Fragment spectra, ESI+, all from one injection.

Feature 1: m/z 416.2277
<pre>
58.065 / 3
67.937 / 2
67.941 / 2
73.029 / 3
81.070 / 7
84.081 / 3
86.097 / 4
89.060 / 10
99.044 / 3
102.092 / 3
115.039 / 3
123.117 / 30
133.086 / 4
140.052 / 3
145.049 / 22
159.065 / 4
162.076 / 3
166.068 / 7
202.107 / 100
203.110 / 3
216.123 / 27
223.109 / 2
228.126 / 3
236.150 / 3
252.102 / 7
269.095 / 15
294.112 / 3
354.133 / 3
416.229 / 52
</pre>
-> Ion C20H34NO8+, likely [M+H]+ of C20H33NO8; structure open. Eluted at 117 s.
Peak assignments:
  416.229 = C20H34NO8+ precursor
  216.123 = C10H18NO4+
  202.107 = C9H16NO4+
  145.049 = C6H9O4+
  123.117 = C9H15+
  89.060 = C4H9O2+
  86.097 = C5H12N+
  81.070 = C6H9+

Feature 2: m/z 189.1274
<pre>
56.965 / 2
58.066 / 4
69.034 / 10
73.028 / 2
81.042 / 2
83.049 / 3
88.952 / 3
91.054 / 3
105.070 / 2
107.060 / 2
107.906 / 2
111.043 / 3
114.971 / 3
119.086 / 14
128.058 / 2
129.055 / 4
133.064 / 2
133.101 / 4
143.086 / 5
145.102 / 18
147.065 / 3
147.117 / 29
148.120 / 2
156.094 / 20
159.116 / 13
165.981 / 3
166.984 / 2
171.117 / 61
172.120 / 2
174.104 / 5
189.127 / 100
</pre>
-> The ion is C13H17O+. Eluted at 118 s.
Peak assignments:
  189.127 = C13H17O+ precursor
  171.117 = C13H15+ (H2O lost)
  159.116 = C12H15+ (CH2O lost)
  156.094 = C12H12+•
  147.117 = C11H15+ (C2H2O lost)
  145.102 = C11H13+ (C2H4O lost)
  143.086 = C11H11+ (C2H6O lost)
  133.101 = C10H13+ (C3H4O lost)
  119.086 = C9H11+ (C4H6O lost)
  91.054 = C7H7+ (C6H10O lost)
  83.049 = C5H7O+ (C8H10 lost)
  69.034 = C4H5O+ (C9H12 lost)

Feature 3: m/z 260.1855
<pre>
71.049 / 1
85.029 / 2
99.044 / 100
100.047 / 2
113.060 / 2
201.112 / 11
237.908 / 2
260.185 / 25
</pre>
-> The ion is C13H26NO4+. Eluted at 119 s.
Peak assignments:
  260.185 = C13H26NO4+ precursor
  201.112 = C10H17O4+ (C3H9N lost)
  99.044 = C5H7O2+ (C8H19NO2 lost)

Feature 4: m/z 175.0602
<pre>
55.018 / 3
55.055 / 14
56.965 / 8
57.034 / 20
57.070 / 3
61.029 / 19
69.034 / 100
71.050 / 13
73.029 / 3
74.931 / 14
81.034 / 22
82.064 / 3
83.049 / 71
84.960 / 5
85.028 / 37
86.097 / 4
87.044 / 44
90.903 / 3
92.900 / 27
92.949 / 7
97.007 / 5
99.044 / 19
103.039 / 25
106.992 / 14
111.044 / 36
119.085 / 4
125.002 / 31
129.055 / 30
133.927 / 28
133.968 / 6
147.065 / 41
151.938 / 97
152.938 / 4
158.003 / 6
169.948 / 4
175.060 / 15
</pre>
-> The ion is C7H11O5+. Eluted at 119 s.
Peak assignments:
  175.060 = C7H11O5+ precursor
  147.065 = C6H11O4+ (CO lost)
  129.055 = C6H9O3+ (CH2O2 lost)
  111.044 = C6H7O2+ (CH2O2 + H2O lost)
  103.039 = C4H7O3+ (C3H4O2 lost)
  99.044 = C5H7O2+ (C2H4O3 lost)
  87.044 = C4H7O2+ (C3H4O3 lost)
  85.028 = C4H5O2+ (C3H6O3 lost)
  83.049 = C5H7O+ (C2H4O4 lost)
  81.034 = C5H5O+ (C2H6O4 lost)
  71.050 = C4H7O+ (C3H4O4 lost)
  69.034 = C4H5O+ (C3H6O4 lost)
  61.029 = C2H5O2+ (C5H6O3 lost)
  57.034 = C3H5O+ (C4H6O4 lost)
  55.055 = C4H7+ (C3H4O5 lost)
Possible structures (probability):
  29% O=COC1COC2C(O)COC12 as [M+H]+
  6% O=COC(CO)C1OCC(O)C1O as [M+H-H2O]+
  3% [2-(3,4-dihydroxyoxolan-2-yl)-2-hydroxyethyl] formate, O=COCC(O)C1OCC(O)C1O as [M+H-H2O]+
  62% other

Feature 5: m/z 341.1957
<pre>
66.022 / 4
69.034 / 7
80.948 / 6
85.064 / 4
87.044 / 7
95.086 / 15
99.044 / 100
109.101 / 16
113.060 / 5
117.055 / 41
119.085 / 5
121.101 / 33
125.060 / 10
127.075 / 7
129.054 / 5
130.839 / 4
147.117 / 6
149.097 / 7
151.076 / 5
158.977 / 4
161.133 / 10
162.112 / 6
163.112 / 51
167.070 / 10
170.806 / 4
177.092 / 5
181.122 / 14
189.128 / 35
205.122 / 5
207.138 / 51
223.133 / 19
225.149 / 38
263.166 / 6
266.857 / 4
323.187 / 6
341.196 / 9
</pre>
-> The ion is C18H29O6+. Eluted at 120 s.
Peak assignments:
  341.196 = C18H29O6+ precursor
  323.187 = C18H27O5+ (H2O lost)
  225.149 = C13H21O3+ (C5H8O3 lost)
  223.133 = C13H19O3+ (C5H10O3 lost)
  207.138 = C13H19O2+ (C5H10O4 lost)
  205.122 = C13H17O2+ (C5H12O4 lost)
  189.128 = C13H17O+ (C5H12O5 lost)
  181.122 = C11H17O2+ (C7H12O4 lost)
  177.092 = C11H13O2+ (C7H16O4 lost)
  167.070 = C9H11O3+ (C9H18O3 lost)
  163.112 = C11H15O+ (C7H14O5 lost)
  161.133 = C12H17+ (C6H12O6 lost)
  151.076 = C9H11O2+ (C9H18O4 lost)
  149.097 = C10H13O+ (C8H16O5 lost)
  147.117 = C11H15+ (C7H14O6 lost)
  129.054 = C6H9O3+
  127.075 = C7H11O2+
  125.060 = C7H9O2+
  121.101 = C9H13+
  119.085 = C9H11+
  117.055 = C5H9O3+
  113.060 = C6H9O2+
  109.101 = C8H13+
  99.044 = C5H7O2+
  95.086 = C7H11+
  87.044 = C4H7O2+
  85.064 = C5H9O+
  69.034 = C4H5O+

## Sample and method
Source given for the study: environmental samples
Acquired on: Q Exactive
Preparation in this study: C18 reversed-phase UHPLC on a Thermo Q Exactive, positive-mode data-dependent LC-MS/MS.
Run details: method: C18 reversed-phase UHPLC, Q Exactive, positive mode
Study: EMP 500 Metabolomics
Tags: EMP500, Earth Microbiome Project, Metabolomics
